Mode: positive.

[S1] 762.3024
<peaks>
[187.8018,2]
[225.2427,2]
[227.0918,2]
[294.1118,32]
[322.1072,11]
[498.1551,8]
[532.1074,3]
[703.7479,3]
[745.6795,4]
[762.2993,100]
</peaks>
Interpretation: Unassigned. tR 5.3 min.

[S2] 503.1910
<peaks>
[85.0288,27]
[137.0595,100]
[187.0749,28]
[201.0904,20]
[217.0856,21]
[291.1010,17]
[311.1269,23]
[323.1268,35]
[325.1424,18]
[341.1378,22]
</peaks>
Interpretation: The ion is C26H31O10+. tR 5.3 min.
Assigned peaks: 341.1378: C20H21O5+; 325.1424: C20H21O4+; 323.1268: C20H19O4+; 311.1269: C19H19O4+; 291.1010: C19H15O3+; 217.0856: C13H13O3+; 201.0904: C13H13O2+; 187.0749: C12H11O2+; 137.0595: C8H9O2+; 85.0288: C4H5O2+

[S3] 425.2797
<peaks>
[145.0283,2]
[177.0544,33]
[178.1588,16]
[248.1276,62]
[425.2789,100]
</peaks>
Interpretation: The ion is C26H37N2O3+. tR 5.3 min.
Assigned peaks: 425.2789: precursor; 248.1276: C14H18NO3+; 178.1588: C12H20N+

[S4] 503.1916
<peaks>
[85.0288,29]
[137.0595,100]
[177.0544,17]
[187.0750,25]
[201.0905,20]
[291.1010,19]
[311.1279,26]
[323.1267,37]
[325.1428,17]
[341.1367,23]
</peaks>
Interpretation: The ion is C26H31O10+. tR 5.3 min.
Assigned peaks: 341.1367: C20H21O5+; 325.1428: C20H21O4+; 323.1267: C20H19O4+; 311.1279: C19H19O4+; 291.1010: C19H15O3+; 201.0905: C13H13O2+; 187.0750: C12H11O2+; 137.0595: C8H9O2+; 85.0288: C4H5O2+

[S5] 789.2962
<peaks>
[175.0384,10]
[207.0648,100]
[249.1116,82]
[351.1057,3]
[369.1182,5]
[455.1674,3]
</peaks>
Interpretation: The ion is C39H49O17+. Class: Lignan glycosides. tR 5.3 min.
Assigned peaks: 369.1182: C17H21O9+; 249.1116: C14H17O4+; 207.0648: C11H11O4+; 175.0384: C10H7O3+

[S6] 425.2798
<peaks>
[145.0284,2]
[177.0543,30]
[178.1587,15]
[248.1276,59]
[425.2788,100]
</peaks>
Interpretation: The ion is C26H37N2O3+. tR 5.3 min.
Assigned peaks: 425.2788: precursor; 248.1276: C14H18NO3+; 178.1587: C12H20N+

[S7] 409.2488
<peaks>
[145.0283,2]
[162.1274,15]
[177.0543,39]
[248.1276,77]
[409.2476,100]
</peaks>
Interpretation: The ion is C25H33N2O3+. tR 5.3 min.
Assigned peaks: 409.2476: precursor; 248.1276: C14H18NO3+; 162.1274: C11H16N+

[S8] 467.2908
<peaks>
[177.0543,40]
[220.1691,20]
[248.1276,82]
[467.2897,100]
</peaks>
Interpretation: The ion is C28H39N2O4+. tR 5.3 min.
Assigned peaks: 467.2897: precursor; 248.1276: C14H18NO3+; 220.1691: C14H22NO+

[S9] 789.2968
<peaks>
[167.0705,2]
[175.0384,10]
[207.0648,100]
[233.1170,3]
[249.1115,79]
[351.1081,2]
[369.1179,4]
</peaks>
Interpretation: The ion is C39H49O17+. Class: Lignan glycosides. tR 5.3 min.
Assigned peaks: 369.1179: C17H21O9+; 249.1115: C14H17O4+; 207.0648: C11H11O4+; 175.0384: C10H7O3+

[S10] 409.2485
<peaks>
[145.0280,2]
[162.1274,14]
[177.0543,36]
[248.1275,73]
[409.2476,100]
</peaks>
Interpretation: The ion is C25H33N2O3+. tR 5.3 min.
Assigned peaks: 409.2476: precursor; 248.1275: C14H18NO3+; 162.1274: C11H16N+

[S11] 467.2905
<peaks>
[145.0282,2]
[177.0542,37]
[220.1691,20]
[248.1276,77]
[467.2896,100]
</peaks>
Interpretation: The ion is C28H39N2O4+. tR 5.3 min.
Assigned peaks: 467.2896: precursor; 248.1276: C14H18NO3+; 220.1691: C14H22NO+

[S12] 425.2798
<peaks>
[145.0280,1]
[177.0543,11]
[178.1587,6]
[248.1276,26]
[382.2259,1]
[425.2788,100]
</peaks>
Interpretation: The ion is C26H37N2O3+. tR 5.3 min.
Assigned peaks: 425.2788: precursor; 248.1276: C14H18NO3+; 178.1587: C12H20N+

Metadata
Organism or sample type: Nandina domestica
Mass spectrometer: Orbitrap Fusion
Sample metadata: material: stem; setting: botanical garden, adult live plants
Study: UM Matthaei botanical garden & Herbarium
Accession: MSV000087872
